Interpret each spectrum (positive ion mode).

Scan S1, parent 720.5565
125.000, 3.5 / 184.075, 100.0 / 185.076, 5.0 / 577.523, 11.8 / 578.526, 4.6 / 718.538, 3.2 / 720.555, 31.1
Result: Peaks explained: 577.523 C37H69O4+, 184.075 C5H15NO4P+. Lipid: PC 31:0 (C39H78NO8P, [M+H]+). Only the total of carbons and double bonds is known. Elutes at 9.7 min.

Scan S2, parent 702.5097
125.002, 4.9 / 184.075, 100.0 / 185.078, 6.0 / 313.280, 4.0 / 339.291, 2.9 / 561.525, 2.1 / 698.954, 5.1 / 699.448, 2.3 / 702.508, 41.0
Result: Main product ions: 184.075 C5H15NO4P+, 125.002 C2H6O4P+. [M+H]+ of PC 30:2, C38H72NO8P (rule-based lipid annotation). Sum composition; the individual chains are not resolved. Elutes at 9.7 min.

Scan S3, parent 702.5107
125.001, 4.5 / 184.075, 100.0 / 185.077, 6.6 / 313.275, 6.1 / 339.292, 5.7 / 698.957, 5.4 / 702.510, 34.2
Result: Main product ions: 313.275 C19H37O3+, 184.075 C5H15NO4P+. Level 3: PC 30:2 | C38H72NO8P | [M+H]+. Elutes at 9.7 min.

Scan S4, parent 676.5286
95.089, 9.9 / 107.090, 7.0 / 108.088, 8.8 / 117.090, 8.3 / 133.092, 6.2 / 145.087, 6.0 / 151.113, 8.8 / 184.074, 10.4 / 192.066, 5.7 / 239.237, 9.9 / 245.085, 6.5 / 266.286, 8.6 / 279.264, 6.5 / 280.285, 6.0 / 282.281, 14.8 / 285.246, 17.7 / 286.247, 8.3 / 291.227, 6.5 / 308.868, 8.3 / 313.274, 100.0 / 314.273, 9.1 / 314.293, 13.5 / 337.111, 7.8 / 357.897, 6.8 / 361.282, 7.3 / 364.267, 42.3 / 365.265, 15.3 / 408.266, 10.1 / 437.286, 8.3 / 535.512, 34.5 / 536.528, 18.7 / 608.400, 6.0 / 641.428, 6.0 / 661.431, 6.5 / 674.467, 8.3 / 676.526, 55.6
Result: Main product ions: 535.512 C35H67O3+, 364.267 C25H34NO+, 313.274 C19H37O3+, 285.246 C17H33O3+. Composition C37H75NO7P+; not identified further. Class: Glycerophospholipids. (p = 0.96). Elutes at 9.7 min.

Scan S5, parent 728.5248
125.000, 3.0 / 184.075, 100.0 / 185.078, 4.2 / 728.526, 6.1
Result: Fragments are those of a phosphatidylcholine. Mass fits PC 32:3, C40H74NO8P, as [M+H]+. Elutes at 9.7 min.

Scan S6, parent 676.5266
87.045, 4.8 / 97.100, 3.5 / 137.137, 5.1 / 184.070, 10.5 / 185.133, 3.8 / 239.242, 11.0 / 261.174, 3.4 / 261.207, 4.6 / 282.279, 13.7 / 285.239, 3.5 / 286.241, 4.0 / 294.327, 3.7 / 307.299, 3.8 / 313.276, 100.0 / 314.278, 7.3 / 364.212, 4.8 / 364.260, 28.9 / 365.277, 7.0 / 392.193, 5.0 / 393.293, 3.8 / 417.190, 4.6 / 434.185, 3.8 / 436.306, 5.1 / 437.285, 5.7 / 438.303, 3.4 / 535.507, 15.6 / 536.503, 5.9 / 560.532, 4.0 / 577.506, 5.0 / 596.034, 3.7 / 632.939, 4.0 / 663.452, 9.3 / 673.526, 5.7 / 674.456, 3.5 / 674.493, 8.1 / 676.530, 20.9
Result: Assigned ions: 313.276 C19H37O3+, 282.279 C18H36NO+. Composition C37H75NO7P+; not identified further. Class: Glycerophospholipids. (p = 0.97). Elutes at 9.7 min.

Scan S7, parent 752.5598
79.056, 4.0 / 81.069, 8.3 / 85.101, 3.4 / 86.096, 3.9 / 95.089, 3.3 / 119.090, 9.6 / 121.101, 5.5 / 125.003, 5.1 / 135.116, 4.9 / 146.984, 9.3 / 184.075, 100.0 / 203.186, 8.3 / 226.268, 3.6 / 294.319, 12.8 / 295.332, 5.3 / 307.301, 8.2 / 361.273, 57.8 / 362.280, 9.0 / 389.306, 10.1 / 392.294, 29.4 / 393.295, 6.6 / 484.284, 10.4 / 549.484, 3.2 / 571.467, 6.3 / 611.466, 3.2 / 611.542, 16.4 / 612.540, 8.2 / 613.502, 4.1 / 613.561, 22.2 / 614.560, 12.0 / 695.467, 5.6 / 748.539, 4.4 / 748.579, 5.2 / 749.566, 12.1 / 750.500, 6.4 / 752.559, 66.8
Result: Peaks explained: 361.273 C23H37O3+, 184.075 C5H15NO4P+. Composition C43H79NO7P+; not identified further. Class: Glycerophospholipids. (p = 0.99). Elutes at 9.9 min.

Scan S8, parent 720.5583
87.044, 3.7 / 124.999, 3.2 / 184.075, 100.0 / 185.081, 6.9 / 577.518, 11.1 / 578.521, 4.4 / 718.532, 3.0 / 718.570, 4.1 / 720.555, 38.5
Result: Fragments: 185.081 C9H13O4+, 184.075 C5H15NO4P+. Lipid: PC 31:0 (C39H78NO8P, [M+H]+). Elutes at 9.9 min.

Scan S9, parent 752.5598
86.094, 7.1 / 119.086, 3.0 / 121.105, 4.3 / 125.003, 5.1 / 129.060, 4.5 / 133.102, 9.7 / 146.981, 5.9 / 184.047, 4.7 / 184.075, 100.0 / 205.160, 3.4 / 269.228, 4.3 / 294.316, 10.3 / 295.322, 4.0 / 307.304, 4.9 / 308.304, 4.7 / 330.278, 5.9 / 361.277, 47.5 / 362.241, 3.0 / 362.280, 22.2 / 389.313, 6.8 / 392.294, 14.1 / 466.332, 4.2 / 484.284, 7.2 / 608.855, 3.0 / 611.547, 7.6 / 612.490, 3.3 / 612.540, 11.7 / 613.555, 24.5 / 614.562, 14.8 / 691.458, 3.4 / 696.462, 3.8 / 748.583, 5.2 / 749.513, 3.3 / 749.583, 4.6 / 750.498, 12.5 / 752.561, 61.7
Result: Composition C43H79NO7P+; not identified further. Class: Glycerophospholipids. (p = 0.99). Elutes at 9.9 min.

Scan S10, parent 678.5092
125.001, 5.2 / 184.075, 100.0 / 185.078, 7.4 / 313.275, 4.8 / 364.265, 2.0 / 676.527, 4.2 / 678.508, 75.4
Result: Fragment formulas: 313.275 C19H37O3+, 184.075 C5H15NO4P+, 125.001 C2H6O4P+. [M+H]+ of PC 28:0, C36H72NO8P (rule-based lipid annotation). Elutes at 9.9 min.

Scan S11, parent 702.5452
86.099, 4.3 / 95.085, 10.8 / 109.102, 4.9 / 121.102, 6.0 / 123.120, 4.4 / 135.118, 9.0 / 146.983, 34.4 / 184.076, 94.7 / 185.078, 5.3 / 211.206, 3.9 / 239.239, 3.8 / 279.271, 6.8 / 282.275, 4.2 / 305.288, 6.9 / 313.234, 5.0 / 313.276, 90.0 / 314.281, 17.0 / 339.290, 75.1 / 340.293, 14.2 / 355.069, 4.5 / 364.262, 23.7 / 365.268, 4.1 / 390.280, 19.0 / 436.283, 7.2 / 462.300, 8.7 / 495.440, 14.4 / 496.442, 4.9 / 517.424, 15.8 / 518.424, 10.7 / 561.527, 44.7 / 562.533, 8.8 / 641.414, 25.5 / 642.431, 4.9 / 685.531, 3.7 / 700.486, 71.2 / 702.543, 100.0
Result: Main product ions: 561.527 C37H69O3+, 339.290 C21H39O3+, 313.276 C19H37O3+. Composition C39H77NO7P+; not identified further. (p = 0.96). Elutes at 10.0 min.

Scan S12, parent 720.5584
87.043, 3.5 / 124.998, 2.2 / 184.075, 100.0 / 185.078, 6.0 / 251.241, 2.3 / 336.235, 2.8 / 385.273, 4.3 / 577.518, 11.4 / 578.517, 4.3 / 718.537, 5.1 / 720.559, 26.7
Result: Fragment formulas: 578.517 C36H68NO4+, 184.075 C5H15NO4P+. Fragments are those of a phosphatidylcholine. Mass fits PC 31:0, C39H78NO8P, as [M+H]+. Elutes at 10.0 min.

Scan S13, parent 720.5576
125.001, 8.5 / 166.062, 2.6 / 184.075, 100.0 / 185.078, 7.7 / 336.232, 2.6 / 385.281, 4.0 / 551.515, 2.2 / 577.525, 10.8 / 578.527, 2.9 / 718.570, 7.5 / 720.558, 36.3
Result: Assigned ions: 577.525 C37H69O4+, 184.075 C5H15NO4P+, 125.001 C2H6O4P+. Lipid: PC 31:0 (C39H78NO8P, [M+H]+). Elutes at 10.0 min.

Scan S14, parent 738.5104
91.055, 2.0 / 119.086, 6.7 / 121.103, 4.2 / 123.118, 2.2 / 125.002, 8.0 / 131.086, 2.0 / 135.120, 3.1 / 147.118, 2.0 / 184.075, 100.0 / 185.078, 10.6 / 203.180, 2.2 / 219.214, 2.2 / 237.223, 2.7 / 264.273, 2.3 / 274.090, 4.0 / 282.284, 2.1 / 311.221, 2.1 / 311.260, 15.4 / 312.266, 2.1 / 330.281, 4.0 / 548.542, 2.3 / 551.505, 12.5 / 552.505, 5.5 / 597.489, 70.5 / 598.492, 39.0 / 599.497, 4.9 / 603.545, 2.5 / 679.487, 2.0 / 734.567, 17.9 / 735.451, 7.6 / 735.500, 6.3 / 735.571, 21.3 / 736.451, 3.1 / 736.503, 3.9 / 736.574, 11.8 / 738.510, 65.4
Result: Main product ions: 551.505 C35H67O4+, 311.260 C19H35O3+, 184.075 C5H15NO4P+. Composition C41H73NO8P+; not identified further. Class: Glycerophospholipids. (p = 0.99). Elutes at 10.0 min.

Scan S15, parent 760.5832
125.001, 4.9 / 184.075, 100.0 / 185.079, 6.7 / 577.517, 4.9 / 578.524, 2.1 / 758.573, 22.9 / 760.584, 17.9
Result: Fragments: 184.075 C5H15NO4P+, 125.001 C2H6O4P+. PC 34:1, C42H82NO8P, [M+H]+; phosphatidylcholine by its class-specific fragments. Elutes at 10.0 min.

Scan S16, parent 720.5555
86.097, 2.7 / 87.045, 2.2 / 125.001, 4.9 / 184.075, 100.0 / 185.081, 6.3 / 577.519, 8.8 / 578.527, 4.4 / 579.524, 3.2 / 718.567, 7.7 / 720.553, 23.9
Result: Assigned ions: 578.527 C33H73NO4P+, 184.075 C5H15NO4P+, 125.001 C2H6O4P+. [M+H]+ of PC 31:0, C39H78NO8P (rule-based lipid annotation). Elutes at 10.0 min.

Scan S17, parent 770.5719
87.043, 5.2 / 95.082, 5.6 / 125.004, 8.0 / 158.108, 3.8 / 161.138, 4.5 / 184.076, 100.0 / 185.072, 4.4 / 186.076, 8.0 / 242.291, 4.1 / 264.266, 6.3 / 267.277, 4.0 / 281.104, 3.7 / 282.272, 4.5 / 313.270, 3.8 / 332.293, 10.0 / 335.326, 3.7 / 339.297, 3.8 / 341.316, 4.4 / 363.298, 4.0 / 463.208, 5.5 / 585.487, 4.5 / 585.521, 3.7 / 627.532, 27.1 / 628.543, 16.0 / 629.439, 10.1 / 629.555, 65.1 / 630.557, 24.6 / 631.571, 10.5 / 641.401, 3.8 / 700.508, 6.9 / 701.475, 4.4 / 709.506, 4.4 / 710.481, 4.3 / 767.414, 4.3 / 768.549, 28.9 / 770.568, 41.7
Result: Fragments: 631.571 C41H75O4+, 629.555 C41H73O4+, 628.543 C37H75NO4P+. Composition C43H81NO8P+; not identified further. (p = 0.98). Elutes at 10.1 min.

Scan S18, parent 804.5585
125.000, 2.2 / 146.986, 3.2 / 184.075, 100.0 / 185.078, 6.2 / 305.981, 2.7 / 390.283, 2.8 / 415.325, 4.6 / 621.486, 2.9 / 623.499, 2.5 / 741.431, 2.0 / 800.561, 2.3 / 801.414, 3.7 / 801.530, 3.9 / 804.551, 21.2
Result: Assigned ions: 415.325 C27H43O3+, 184.075 C5H15NO4P+. Lipid PC 38:7 (C46H78NO8P, [M+H]+); chains and positions are not fixed. (p = 0.94). Elutes at 10.1 min.

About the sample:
Organism or sample type: Mus musculus
Instrument: Bruker impact HD (Q-TOF)
Preparation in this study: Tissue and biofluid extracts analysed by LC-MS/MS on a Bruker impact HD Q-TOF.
This injection: material: fetal brain; treatment: saline (vehicle control); time: embryonic day 17.5
Dataset: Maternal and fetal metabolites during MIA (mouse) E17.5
Keywords: Microbiome, pregnancy, fetomaternal
